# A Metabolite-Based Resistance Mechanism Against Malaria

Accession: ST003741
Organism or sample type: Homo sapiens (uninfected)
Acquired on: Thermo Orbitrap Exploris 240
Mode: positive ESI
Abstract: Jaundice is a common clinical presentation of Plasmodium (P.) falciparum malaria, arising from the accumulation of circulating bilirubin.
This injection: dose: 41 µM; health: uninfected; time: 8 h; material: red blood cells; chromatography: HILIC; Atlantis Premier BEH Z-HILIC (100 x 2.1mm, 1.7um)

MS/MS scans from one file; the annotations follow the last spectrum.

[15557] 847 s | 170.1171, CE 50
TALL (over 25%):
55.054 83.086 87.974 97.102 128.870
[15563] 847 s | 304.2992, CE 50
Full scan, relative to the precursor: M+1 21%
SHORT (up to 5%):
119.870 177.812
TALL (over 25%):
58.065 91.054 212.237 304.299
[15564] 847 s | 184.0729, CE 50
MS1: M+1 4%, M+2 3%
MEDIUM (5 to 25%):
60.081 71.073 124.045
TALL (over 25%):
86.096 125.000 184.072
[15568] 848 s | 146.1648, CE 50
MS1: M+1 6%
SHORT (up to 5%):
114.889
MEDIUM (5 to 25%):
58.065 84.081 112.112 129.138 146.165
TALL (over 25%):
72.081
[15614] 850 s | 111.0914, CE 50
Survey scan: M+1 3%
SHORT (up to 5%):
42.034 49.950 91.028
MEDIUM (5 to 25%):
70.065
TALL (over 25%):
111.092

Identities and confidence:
15557 (170.1171): Ion formula C9H16NO2+; adduct and structure open. Confidence 0.93.
Peak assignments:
- m/z 55.054 C4H7+
- m/z 83.086 C6H11+
- m/z 97.102 C7H13+
15563 (304.2992): Ion formula C21H38N+; adduct and structure open. Confidence 1.00.
Peak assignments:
- m/z 58.065 C3H8N+
- m/z 91.054 C7H7+
- m/z 212.237 C14H30N+
- m/z 304.299 C21H38N+ precursor
15564 (184.0729): Ion formula C5H15NO4P+; adduct and structure open.
Peak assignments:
- m/z 60.081 C3H10N+
- m/z 86.096 C5H12N+
- m/z 125.000 C2H6O4P+
- m/z 184.072 C5H15NO4P+ precursor
15568 (146.1648): Putatively spermidine (C7H19N3, [M+H]+): NCCCCNCCCN.
Peak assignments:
- m/z 58.065 C3H8N+
- m/z 72.081 C4H10N+ from *CCCCN
- m/z 129.138 C7H17N2+
- m/z 146.165 C7H20N3+ precursor
15614 (111.0914): Ion formula C6H11N2+; adduct and structure open. Confidence 0.99.
Peak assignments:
- m/z 42.034 C2H4N+
- m/z 70.065 C4H8N+
- m/z 111.092 C6H11N2+ precursor
